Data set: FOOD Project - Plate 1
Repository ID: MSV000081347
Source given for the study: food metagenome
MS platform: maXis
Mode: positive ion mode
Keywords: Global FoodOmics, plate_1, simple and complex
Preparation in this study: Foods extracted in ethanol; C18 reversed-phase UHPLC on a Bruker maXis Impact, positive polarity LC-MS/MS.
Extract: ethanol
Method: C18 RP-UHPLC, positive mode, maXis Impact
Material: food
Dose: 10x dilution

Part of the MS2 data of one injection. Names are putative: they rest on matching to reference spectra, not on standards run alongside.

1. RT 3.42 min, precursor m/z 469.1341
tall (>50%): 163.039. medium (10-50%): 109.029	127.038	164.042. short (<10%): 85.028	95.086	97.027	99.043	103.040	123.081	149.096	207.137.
The ion is C21H25O12+. Class: Saccharolipids. Estimated probability 0.98.
Assigned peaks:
- 85.028: C4H5O2+
- 95.086: C7H11+
- 109.029: C6H5O2+
- 123.081: C8H11O+
- 127.038: C6H7O3+
- 149.096: C10H13O+
- 163.039: C9H7O3+

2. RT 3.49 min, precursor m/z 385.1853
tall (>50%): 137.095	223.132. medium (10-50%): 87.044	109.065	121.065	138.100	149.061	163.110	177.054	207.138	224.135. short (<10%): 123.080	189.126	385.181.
Ion C19H29O8+, likely [M+H]+ of C19H28O8; structure open. Estimated probability 0.93.
Assigned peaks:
- 87.044: C4H7O2+
- 109.065: C7H9O+
- 121.065: C8H9O+
- 123.080: C8H11O+
- 137.095: C9H13O+
- 177.054: C10H9O3+
- 207.138: C13H19O2+
- 223.132: C13H19O3+
Possible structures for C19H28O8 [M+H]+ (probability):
- CC1=CC(=O)CC(C)(C)C1C=CC(=O)COC1OC(CO)C(O)C(O)C1O (in silico) (10%)
- Excoecarioside B, CC1C=CC2(O1)C(COC1OC(CO)C(O)C(O)C1O)=CC(=O)CC2(C)C (7%)
- none of these (83%)

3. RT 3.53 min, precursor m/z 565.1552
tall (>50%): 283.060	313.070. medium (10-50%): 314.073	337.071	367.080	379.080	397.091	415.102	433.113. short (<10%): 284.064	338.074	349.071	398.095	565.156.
Ion C26H29O14+, likely [M+H]+ of C26H28O14; structure open. Estimated probability 0.95.
Assigned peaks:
- 283.060: C16H11O5+
- 313.070: C17H13O6+
- 337.071: C19H13O6+
- 367.080: C20H15O7+
- 397.091: C21H17O8+
- 415.102: C21H19O9+
- 433.113: C21H21O10+
- 565.156: precursor
Possible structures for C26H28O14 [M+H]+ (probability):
- O=c1cc(-c2ccc(O)cc2)oc2c(C3OC(CO)C(O)C(O)C3OC3OCC(O)C(O)C3O)c(O)cc(O)c12 (34%)
- Isovitexin 2''-O-arabinoside, O=c1cc(-c2ccc(O)cc2)oc2cc(O)c(C3OC(CO)C(O)C(O)C3OC3OCC(O)C(O)C3O)c(O)c12 (13%)
- none of these (53%)

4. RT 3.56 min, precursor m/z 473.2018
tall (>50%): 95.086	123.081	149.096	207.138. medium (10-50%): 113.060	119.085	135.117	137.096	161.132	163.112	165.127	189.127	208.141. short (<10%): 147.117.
The ion is C22H33O11+. Estimated probability 0.99.
Assigned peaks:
- 95.086: C7H11+
- 113.060: C6H9O2+
- 119.085: C9H11+
- 123.081: C8H11O+
- 135.117: C10H15+
- 137.096: C9H13O+
- 147.117: C11H15+
- 149.096: C10H13O+
- 161.132: C12H17+
- 163.112: C11H15O+
- 165.127: C11H17O+
- 189.127: C13H17O+
- 207.138: C13H19O2+

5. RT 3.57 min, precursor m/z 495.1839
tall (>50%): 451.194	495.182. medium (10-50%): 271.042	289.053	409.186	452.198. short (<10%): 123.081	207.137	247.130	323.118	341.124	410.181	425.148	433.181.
Ion C22H32NaO11+, likely [M+Na]+ of C22H32O11; structure open. Estimated probability 0.92.
Assigned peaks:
- 123.081: C8H11O+
- 247.130: C13H20NaO3+
- 271.042: C9H12NaO8+
- 289.053: C9H14NaO9+
- 341.124: C16H21O8+
- 409.186: C21H29O8+ (CH3NaO3 lost)
- 433.181: C21H30NaO8+ (CH2O3 lost)
- 451.194: C21H32NaO9+ (CO2 lost)
- 495.182: precursor

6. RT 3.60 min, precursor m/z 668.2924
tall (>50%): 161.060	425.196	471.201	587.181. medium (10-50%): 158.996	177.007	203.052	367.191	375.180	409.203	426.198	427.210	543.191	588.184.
Ion C32H46NO14+, likely [M+NH4]+ of C32H42O14; structure open. Estimated probability 0.95.
Assigned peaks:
- 161.060: C10H9O2+
- 367.191: C23H27O4+
- 375.180: C21H27O6+
- 409.203: C25H29O5+
- 425.196: C25H29O6+
- 427.210: C25H31O6+
- 471.201: C26H31O8+
Possible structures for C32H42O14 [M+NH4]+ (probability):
- CC1(C)OC2CC(=O)OCC23C1CC(=O)C1(C)C3CCC(C)(C(OC2OC(CO)C(O)C(O)C2O)c2ccoc2)C12OC2C(=O)O (47%)
- Ichangin 4-glucoside, CC(C)(O)C1CC(=O)C2(C)C(CCC3(C)C(c4ccoc4)OC(=O)C4OC432)C12COC(=O)CC2OC1OC(CO)C(O)C(O)C1O (8%)
- none of these (45%)

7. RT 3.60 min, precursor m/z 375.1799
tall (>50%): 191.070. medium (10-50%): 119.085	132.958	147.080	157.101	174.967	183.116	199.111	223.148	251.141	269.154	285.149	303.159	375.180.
The ion is C21H27O6+. Estimated probability 0.97.
Assigned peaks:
- 119.085: C9H11+
- 147.080: C10H11O+
- 157.101: C12H13+
- 183.116: C14H15+
- 191.070: C11H11O3+
- 199.111: C14H15O+
- 223.148: C17H19+
- 269.154: C18H21O2+
- 285.149: C18H21O3+ (C3H6O3 lost)
- 303.159: C18H23O4+ (C3H4O2 lost)
- 375.180: precursor

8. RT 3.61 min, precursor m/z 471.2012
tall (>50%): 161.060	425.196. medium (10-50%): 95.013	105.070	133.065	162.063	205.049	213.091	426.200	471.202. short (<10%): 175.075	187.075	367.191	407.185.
[M+H]+ of C26H30O8. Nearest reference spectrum Limonin, CC1(C)OC2CC(=O)OCC23C1CC(=O)C1(C)C3CCC2(C)C(c3ccoc3)OC(=O)C3OC321; the fit is partial, so an isomer is as likely. Belongs to Prenol lipids. Co-elutes with 6, which gives this ion as a fragment: possibly formed in the source.
Assigned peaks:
- 95.013: C5H3O2+
- 105.070: C8H9+
- 133.065: C9H9O+
- 161.060: C10H9O2+
- 175.075: C11H11O2+
- 187.075: C12H11O2+
- 205.049: C11H9O4+
- 213.091: C14H13O2+
- 367.191: C23H27O4+
- 407.185: C25H27O5+ (CH2O2 + H2O lost)
- 425.196: C25H29O6+ (CH2O2 lost)
- 471.202: precursor

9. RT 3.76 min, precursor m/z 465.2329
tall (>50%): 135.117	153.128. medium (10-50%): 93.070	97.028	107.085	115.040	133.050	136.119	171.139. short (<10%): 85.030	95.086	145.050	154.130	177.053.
The ion is C21H37O11+. Estimated probability 1.00.
Assigned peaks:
- 93.070: C7H9+
- 95.086: C7H11+
- 97.028: C5H5O2+
- 107.085: C8H11+
- 115.040: C5H7O3+
- 133.050: C5H9O4+
- 135.117: C10H15+
- 145.050: C6H9O4+
- 153.128: C10H17O+
- 171.139: C10H19O2+

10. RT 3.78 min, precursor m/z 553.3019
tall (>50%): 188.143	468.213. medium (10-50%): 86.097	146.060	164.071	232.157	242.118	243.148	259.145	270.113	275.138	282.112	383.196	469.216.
Ion C30H41N4O6+, likely [M+H]+ of C30H40N4O6; structure open. Estimated probability 0.92.
Assigned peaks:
- 86.097: C5H12N+
- 146.060: C9H8NO+
- 164.071: C9H10NO2+
- 188.143: C13H18N+
- 232.157: C14H20N2O+•
- 242.118: C15H16NO2+
- 243.148: C15H19N2O+
- 259.145: C15H19N2O2+
- 270.113: C16H16NO3+
- 275.138: C15H19N2O3+
- 282.112: C17H16NO3+
- 383.196: C22H27N2O4+
- 468.213: C25H30N3O6+ (C5H11N lost)

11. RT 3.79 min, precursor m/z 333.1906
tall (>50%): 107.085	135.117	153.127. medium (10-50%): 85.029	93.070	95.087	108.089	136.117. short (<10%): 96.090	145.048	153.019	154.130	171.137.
Ion C16H29O7+, likely [M+H]+ of C16H28O7; structure open. Class: Prenol lipids. Estimated probability 0.89.
Assigned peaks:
- 85.029: C4H5O2+
- 93.070: C7H9+
- 107.085: C8H11+
- 135.117: C10H15+
- 153.019: C7H5O4+
- 153.127: C10H17O+
- 171.137: C10H19O2+

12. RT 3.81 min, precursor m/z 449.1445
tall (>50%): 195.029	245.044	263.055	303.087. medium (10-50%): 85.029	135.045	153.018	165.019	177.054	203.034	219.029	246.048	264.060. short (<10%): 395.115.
Ion C22H25O10+, likely [M+H]+ of C22H24O10; structure open. Class: Flavonoids. Estimated probability 1.00.
Assigned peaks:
- 85.029: C4H5O2+
- 135.045: C8H7O2+
- 153.018: C7H5O4+
- 177.054: C10H9O3+
- 195.029: C9H7O5+
- 203.034: C11H7O4+
- 219.029: C11H7O5+
- 245.044: C13H9O5+
- 263.055: C13H11O6+
- 303.087: C16H15O6+

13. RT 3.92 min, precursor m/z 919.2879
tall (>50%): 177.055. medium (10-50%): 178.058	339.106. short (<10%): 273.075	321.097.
The ion is C43H51O22+. Estimated probability 0.95.
Assigned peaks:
- 177.055: C10H9O3+
- 273.075: C15H13O5+
- 321.097: C16H17O7+
- 339.106: C16H19O8+

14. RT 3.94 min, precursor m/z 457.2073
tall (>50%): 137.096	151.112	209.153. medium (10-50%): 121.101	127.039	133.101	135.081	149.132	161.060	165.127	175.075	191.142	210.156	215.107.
Ion C22H33O10+, likely [M+H]+ of C22H32O10; structure open. Estimated probability 0.92.
Assigned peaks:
- 121.101: C9H13+
- 127.039: C6H7O3+
- 133.101: C10H13+
- 135.081: C9H11O+
- 137.096: C9H13O+
- 149.132: C11H17+
- 151.112: C10H15O+
- 161.060: C10H9O2+
- 165.127: C11H17O+
- 175.075: C11H11O2+
- 191.142: C13H19O+
- 209.153: C13H21O2+
- 215.107: C14H15O2+
Possible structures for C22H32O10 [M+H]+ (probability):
- CC1=CC(=O)CC(C)(C)C1C=CC(C)OC1OC(COC(=O)CC(=O)O)C(O)C(O)C1O (in silico) (15%)
- none of these (85%)

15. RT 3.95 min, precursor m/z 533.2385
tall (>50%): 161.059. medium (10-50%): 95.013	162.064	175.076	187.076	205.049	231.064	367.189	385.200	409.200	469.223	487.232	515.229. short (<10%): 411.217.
Ion C28H37O10+, likely [M+H]+ of C28H36O10; structure open. Estimated probability 0.97.
Assigned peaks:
- 95.013: C5H3O2+
- 161.059: C10H9O2+
- 175.076: C11H11O2+
- 187.076: C12H11O2+
- 205.049: C11H9O4+
- 367.189: C23H27O4+
- 385.200: C23H29O5+
- 409.200: C25H29O5+
- 411.217: C25H31O5+
- 469.223: C27H33O7+ (CH2O2 + H2O lost)
- 487.232: C27H35O8+ (CH2O2 lost)
- 515.229: C28H35O9+ (H2O lost)
Possible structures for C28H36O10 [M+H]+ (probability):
- Nomilinic acid, CC(=O)OC(CC(=O)O)C1(C)C(C(C)(C)O)CC(=O)C2(C)C1CCC1(C)C(c3ccoc3)OC(=O)C3OC312 (41%)
- CC(=O)OC1CC(=O)OCC12C(C(C)(C)O)CC(O)C1(C)C2CCC2(C)C(c3ccoc3)OC(=O)C3OC321 (3%)
- CC(=O)OC1CC2C(C)(C)OC(=O)CC(O)C2(C)C2C(O)CC3(C)C(c4ccoc4)OC(=O)C4OC43C12C (3%)
- CC(=O)OC1CC(=O)OC(C)(C)C2C(O)C(O)C3(C)C(CCC4(C)C(c5ccoc5)OC(=O)C5OC543)C12C (in silico) (3%)
- CC(=O)OC(C)(C)C1C(=O)CC2(C)C(CCC3(C)C(c4ccoc4)OC(=O)C4OC432)C1(C)C(O)CC(=O)O (3%)
- none of these (47%)

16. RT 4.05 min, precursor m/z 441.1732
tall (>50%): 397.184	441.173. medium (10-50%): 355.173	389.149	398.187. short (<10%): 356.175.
Ion C19H30NaO10+, likely [M+Na]+ of C19H30O10; structure open. Estimated probability 0.91.
Assigned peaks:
- 355.173: C16H28NaO7+ (C3H2O3 lost)
- 397.184: C18H30NaO8+ (CO2 lost)
- 441.173: precursor

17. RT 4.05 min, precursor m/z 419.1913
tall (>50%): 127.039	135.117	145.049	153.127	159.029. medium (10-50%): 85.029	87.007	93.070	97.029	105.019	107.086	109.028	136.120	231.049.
Ion C19H31O10+, likely [M+H]+ of C19H30O10; structure open. Estimated probability 0.74.
Assigned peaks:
- 85.029: C4H5O2+
- 87.007: C3H3O3+
- 93.070: C7H9+
- 97.029: C5H5O2+
- 105.019: C3H5O4+
- 107.086: C8H11+
- 109.028: C6H5O2+
- 127.039: C6H7O3+
- 135.117: C10H15+
- 145.049: C6H9O4+
- 153.127: C10H17O+
- 159.029: C6H7O5+
- 231.049: C9H11O7+
Possible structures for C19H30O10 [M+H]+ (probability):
- CC(C)C1=CC(OC2OC(COC(=O)CC(=O)O)C(O)C(O)C2O)C(C)(O)CC1 (13%)
- CC(C)C1=C(OC2OC(COC(=O)CC(=O)O)C(O)C(O)C2O)CC(C)(O)CC1 (5%)
- none of these (82%)

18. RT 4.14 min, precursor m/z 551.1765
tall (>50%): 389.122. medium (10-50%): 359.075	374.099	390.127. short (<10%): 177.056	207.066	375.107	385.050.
Ion C26H31O13+, likely [M+H]+ of C26H30O13; structure open. Class: Flavonoids. Estimated probability 0.97.
Assigned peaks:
- 359.075: C18H15O8+
- 374.099: C19H18O8+•
- 375.107: C19H19O8+
- 389.122: C20H21O8+

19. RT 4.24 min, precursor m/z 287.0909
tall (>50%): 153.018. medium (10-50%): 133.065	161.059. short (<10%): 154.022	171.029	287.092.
Putatively isosakuranetin (C16H14O5, [M+H]+): COc1ccc(C2CC(=O)c3c(O)cc(O)cc3O2)cc1. Belongs to Phenylpropanoids and polyketides > Flavonoids.
Assigned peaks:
- 133.065: C9H9O+
- 153.018: C7H5O4+
- 161.059: C10H9O2+
- 287.092: precursor

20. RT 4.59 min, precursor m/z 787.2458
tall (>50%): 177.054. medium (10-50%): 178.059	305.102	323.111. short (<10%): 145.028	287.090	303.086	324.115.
The ion is C38H43O18+. Class: Flavonoids. Estimated probability 0.98.
Assigned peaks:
- 145.028: C9H5O2+
- 177.054: C10H9O3+
- 287.090: C16H15O5+
- 303.086: C16H15O6+
- 305.102: C16H17O6+
- 323.111: C16H19O7+
